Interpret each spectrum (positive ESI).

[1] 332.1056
120.0777 (4), 124.0751 (5, C7H10NO+), 134.0543 (10, C3H8N3O3+), 135.0540 (7, C7H7N2O+), 148.0663 (4), 149.0704 (27, C8H9N2O+), 152.0172 (5), 161.0701 (7, C9H9N2O+), 165.0103 (8, C7H5N2OS+), 166.0311 (26, C8H8NOS+), 167.0255 (5, C7H7N2OS+), 179.0263 (7, C8H7N2OS+), 180.0337 (100, C8H8N2OS+•), 181.0413 (43, C8H9N2OS+), 182.0305 (5), 281.1151 (7), 314.0966 (41), 315.0960 (7)
Assignment: Likely formula C16H17N3O3S ([M+H]+, ion C16H18N3O3S+). Class: Benzimidazoles. Eluted at 165 s.
Structure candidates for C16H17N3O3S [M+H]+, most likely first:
- 0.16 COc1ccc2nc(SCc3[nH]cc(C)c(=O)c3CO)[nH]c2c1 (in silico)
- 0.05 COc1ccc2nc(S(=O)Cc3[nH]cc(C)c(=O)c3C)[nH]c2c1
- 0.79 other

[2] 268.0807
99.0438 (10, C5H7O2+), 105.0690 (10, C8H9+), 107.0475 (19, C7H7O+), 121.0647 (17, C8H9O+), 125.0609 (7), 132.0809 (5), 133.0631 (6, C9H9O+), 135.0417 (9), 137.0587 (10, C8H9O2+), 146.0600 (8, C9H8NO+), 149.0580 (8, C9H9O2+), 150.0553 (18), 151.0378 (5, C8H7O3+), 160.0743 (6, C10H10NO+), 161.0568 (17), 165.0549 (10), 176.0691 (5, C10H10NO2+ (C2H4O4 lost)), 222.0747 (10, C11H12NO4+ (CH2O2 lost)), 232.0590 (7, C12H10NO4+ (2 H2O lost)), 250.0696 (66, C12H12NO5+ (H2O lost)), 251.0739 (7), 268.0801 (100, precursor)
Assignment: Likely formula C12H13NO6 ([M+H]+, ion C12H14NO6+). Eluted at 194 s.

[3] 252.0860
91.0537 (5, C7H7+), 105.0686 (4, C8H9+), 107.0484 (4, C7H7O+), 107.0849 (4, C8H11+), 108.0437 (16, C6H6NO+), 109.0276 (6, C6H5O2+), 115.0534 (10, C9H7+), 117.0677 (8), 119.0749 (3), 132.0809 (4), 135.0421 (10, C8H7O2+), 135.0797 (11, C9H11O+), 142.0639 (3, C10H8N+), 145.0634 (3, C10H9O+), 146.0585 (4, C9H8NO+), 147.0676 (6, C9H9NO+•), 148.0527 (4), 160.0748 (10, C10H10NO+ (C2H4O4 lost)), 178.0849 (5, C10H12NO2+ (C2H2O3 lost)), 206.0790 (5, C11H12NO3+ (CH2O2 lost)), 234.0755 (30, C12H12NO4+ (H2O lost)), 252.0861 (100, precursor)
Assignment: Tentative composition C12H14NO5+. Eluted at 207 s.

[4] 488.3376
100.0761 (5), 121.0644 (8, C8H9O+), 140.1051 (6, C8H14NO+), 161.0956 (6, C11H13O+), 161.1305 (25, C12H17+), 164.1072 (5), 165.0878 (9), 182.1167 (5, C10H16NO2+), 253.1964 (6), 271.2045 (71, C19H27O+), 272.2097 (8), 273.2128 (5), 381.2747 (38, C26H37O2+), 382.2794 (13), 410.3069 (35), 411.3143 (12), 428.3149 (100, C27H42NO3+ (C2H4O2 lost)), 429.3217 (27, C27H43NO3+•), 430.3253 (9), 470.3330 (12), 471.3313 (5), 488.3388 (40, precursor)
Assignment: Likely formula C29H45NO5 ([M+H]+, ion C29H46NO5+). Eluted at 295 s.

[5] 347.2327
123.0541 (6, C6H7N2O+), 130.0629 (8), 136.0625 (6, C7H8N2O+•), 146.0589 (6, C9H8NO+), 149.0696 (32, C8H9N2O+), 158.0577 (9), 159.0665 (8, C10H9NO+•), 161.0688 (7, C9H9N2O+), 174.0546 (5, C10H8NO2+), 175.0847 (48, C10H11N2O+), 189.1006 (6, C11H13N2O+), 192.0648 (11, C10H10NO3+), 218.0799 (26, C12H12NO3+), 219.0819 (6), 221.0913 (32, C11H13N2O3+), 244.2048 (10, C17H26N+), 270.1821 (9, C18H24NO+ (C2H7NO2 lost)), 287.2115 (23), 288.2078 (5, C19H28O2+•), 329.2243 (5), 330.2098 (10), 347.2324 (100, precursor)
Assignment: Likely formula C20H30N2O3 ([M+H]+, ion C20H31N2O3+). Eluted at 316 s.

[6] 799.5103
411.2507 (100, C26H35O4+), 412.2532 (25), 413.2648 (19), 414.2683 (3)
Assignment: The ion is C48H72NaO8+. Class: Steroids and steroid derivatives. Eluted at 344 s.

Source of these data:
Species: Homo sapiens
MS platform: impact
Clinical group: Crohn's disease
Treatment: surgery (ileocolonic resection or colectomy)
Material: feces
Title: SEED Grants - IBD Fecal
Keywords: GNPS, IBD, Fecal, Metabolomics
MassIVE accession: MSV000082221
